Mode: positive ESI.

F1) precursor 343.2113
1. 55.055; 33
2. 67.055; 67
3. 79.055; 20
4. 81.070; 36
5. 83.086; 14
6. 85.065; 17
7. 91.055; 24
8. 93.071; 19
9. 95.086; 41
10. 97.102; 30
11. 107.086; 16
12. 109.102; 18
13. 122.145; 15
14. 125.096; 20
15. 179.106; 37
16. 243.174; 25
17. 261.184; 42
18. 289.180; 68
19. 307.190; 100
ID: Composition C18H31O6+; not identified further. (p = 0.98). Collision energy 27.5.
Assigned peaks: m/z 307.190 C18H27O4+ loss of 2 H2O; m/z 289.180 C18H25O3+ loss of 3 H2O; m/z 261.184 C17H25O2+ loss of CH6O4; m/z 243.174 C17H23O+; m/z 179.106 C11H15O2+; m/z 125.096 C8H13O+; m/z 109.102 C8H13+; m/z 107.086 C8H11+; m/z 97.102 C7H13+; m/z 95.086 C7H11+; m/z 93.071 C7H9+; m/z 91.055 C7H7+; m/z 85.065 C5H9O+; m/z 83.086 C6H11+; m/z 81.070 C6H9+; m/z 79.055 C6H7+; m/z 67.055 C5H7+; m/z 55.055 C4H7+

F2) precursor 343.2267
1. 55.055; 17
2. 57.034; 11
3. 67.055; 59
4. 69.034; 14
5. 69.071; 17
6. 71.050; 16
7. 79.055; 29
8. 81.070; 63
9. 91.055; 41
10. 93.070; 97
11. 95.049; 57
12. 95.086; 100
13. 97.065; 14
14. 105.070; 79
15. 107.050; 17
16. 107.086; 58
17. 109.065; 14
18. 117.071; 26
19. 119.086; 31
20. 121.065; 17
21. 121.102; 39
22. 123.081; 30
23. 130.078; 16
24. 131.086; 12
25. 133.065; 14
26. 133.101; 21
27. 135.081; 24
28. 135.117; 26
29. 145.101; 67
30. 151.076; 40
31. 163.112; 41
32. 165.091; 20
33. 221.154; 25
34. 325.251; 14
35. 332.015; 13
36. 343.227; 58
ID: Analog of 7-ethenyl-1,4a,7-trimethyl-6-oxo-2,3,4,8,8a,9,10,10a-octahydrophenanthrene-1-carboxylic acid (C=CC1(C)CC2CCC3C(C)(C(=O)O)CCCC3(C)C2=CC1=O); mass difference +26.0157, +C2H2. Formula C22H30O3, [M+H]+. The scaffold is a hypothesis. Collision energy 27.5.
Assigned peaks: m/z 343.227 C22H31O3+ precursor; m/z 163.112 C11H15O+; m/z 145.101 C11H13+; m/z 135.117 C10H15+; m/z 135.081 C9H11O+; m/z 133.101 C10H13+; m/z 133.065 C9H9O+; m/z 131.086 C10H11+; m/z 130.078 C10H10+•; m/z 123.081 C8H11O+; m/z 121.102 C9H13+; m/z 121.065 C8H9O+; m/z 119.086 C9H11+; m/z 117.071 C9H9+; m/z 109.065 C7H9O+; m/z 107.086 C8H11+; m/z 107.050 C7H7O+; m/z 105.070 C8H9+; m/z 95.086 C7H11+; m/z 95.049 C6H7O+; m/z 93.070 C7H9+; m/z 91.055 C7H7+; m/z 81.070 C6H9+; m/z 79.055 C6H7+; m/z 69.071 C5H9+; m/z 69.034 C4H5O+; m/z 67.055 C5H7+; m/z 55.055 C4H7+

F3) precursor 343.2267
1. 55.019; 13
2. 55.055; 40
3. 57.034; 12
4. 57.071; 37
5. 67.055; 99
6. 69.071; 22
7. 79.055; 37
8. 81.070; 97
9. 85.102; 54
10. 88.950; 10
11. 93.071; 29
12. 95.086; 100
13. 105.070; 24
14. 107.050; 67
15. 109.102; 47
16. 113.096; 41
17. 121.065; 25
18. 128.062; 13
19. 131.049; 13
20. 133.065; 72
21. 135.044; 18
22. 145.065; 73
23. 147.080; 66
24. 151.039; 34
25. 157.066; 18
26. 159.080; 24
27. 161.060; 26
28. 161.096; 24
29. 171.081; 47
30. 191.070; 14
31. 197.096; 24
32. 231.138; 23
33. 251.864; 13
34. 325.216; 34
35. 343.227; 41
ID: Composition C22H31O3+; not identified further. (p = 1.00). Collision energy 27.5.
Assigned peaks: m/z 343.227 C22H31O3+ precursor; m/z 325.216 C22H29O2+ loss of H2O; m/z 231.138 C15H19O2+; m/z 197.096 C14H13O+; m/z 191.070 C11H11O3+; m/z 171.081 C12H11O+; m/z 161.096 C11H13O+; m/z 161.060 C10H9O2+; m/z 159.080 C11H11O+; m/z 151.039 C8H7O3+; m/z 147.080 C10H11O+; m/z 145.065 C10H9O+; m/z 135.044 C8H7O2+; m/z 133.065 C9H9O+; m/z 131.049 C9H7O+; m/z 128.062 C10H8+•; m/z 121.065 C8H9O+; m/z 113.096 C7H13O+; m/z 109.102 C8H13+; m/z 107.050 C7H7O+; m/z 105.070 C8H9+; m/z 95.086 C7H11+; m/z 93.071 C7H9+; m/z 85.102 C6H13+; m/z 81.070 C6H9+; m/z 79.055 C6H7+; m/z 69.071 C5H9+; m/z 67.055 C5H7+; m/z 57.071 C4H9+; m/z 57.034 C3H5O+; m/z 55.055 C4H7+; m/z 55.019 C3H3O+
Ranked candidates: C=CCC=CCC=CCCCCCCCc1cccc(O)c1C(=O)O as [M+H]+ (30%); CCCCCCC(=O)C=CCCCCCCc1cccc(O)c1C(=O)O as [M+H-H2O]+ (in silico) (4%); none of these (66%)

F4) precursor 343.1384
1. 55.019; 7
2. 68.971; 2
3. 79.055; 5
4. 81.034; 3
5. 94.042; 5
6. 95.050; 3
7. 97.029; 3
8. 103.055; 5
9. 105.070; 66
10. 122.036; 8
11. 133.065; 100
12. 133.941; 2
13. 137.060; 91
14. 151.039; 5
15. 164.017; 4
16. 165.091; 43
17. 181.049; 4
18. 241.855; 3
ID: Composition C16H23O8+; not identified further. (p = 0.98). Collision energy 27.5.
Assigned peaks: m/z 165.091 C10H13O2+; m/z 151.039 C8H7O3+; m/z 137.060 C8H9O2+; m/z 133.065 C9H9O+; m/z 105.070 C8H9+; m/z 103.055 C8H7+; m/z 79.055 C6H7+; m/z 55.019 C3H3O+

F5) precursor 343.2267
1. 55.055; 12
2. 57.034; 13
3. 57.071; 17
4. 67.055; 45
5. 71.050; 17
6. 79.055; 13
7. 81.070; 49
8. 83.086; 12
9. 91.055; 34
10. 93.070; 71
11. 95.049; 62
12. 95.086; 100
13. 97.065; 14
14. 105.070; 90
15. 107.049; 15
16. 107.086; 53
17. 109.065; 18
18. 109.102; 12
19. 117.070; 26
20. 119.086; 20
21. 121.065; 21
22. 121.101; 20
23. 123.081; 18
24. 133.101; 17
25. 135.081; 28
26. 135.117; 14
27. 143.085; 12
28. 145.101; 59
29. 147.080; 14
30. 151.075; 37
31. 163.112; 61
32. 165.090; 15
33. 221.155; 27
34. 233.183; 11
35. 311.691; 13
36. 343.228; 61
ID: Composition C22H31O3+; not identified further. (p = 1.00). Collision energy 27.5.
Assigned peaks: m/z 343.228 C22H31O3+ precursor; m/z 221.155 C14H21O2+; m/z 165.090 C10H13O2+; m/z 163.112 C11H15O+; m/z 151.075 C9H11O2+; m/z 147.080 C10H11O+; m/z 145.101 C11H13+; m/z 143.085 C11H11+; m/z 135.117 C10H15+; m/z 135.081 C9H11O+; m/z 133.101 C10H13+; m/z 123.081 C8H11O+; m/z 121.101 C9H13+; m/z 121.065 C8H9O+; m/z 119.086 C9H11+; m/z 117.070 C9H9+; m/z 109.102 C8H13+; m/z 109.065 C7H9O+; m/z 107.086 C8H11+; m/z 107.049 C7H7O+; m/z 105.070 C8H9+; m/z 97.065 C6H9O+; m/z 95.086 C7H11+; m/z 95.049 C6H7O+; m/z 93.070 C7H9+; m/z 91.055 C7H7+; m/z 83.086 C6H11+; m/z 81.070 C6H9+; m/z 79.055 C6H7+; m/z 71.050 C4H7O+; m/z 67.055 C5H7+; m/z 57.071 C4H9+; m/z 57.034 C3H5O+; m/z 55.055 C4H7+

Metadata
Organism listed for the study: Ginkgo biloba
Acquired on: Q Exactive
Title: Reference metabolome of Ginkgo biloba, several tissues, redundant spectra removed
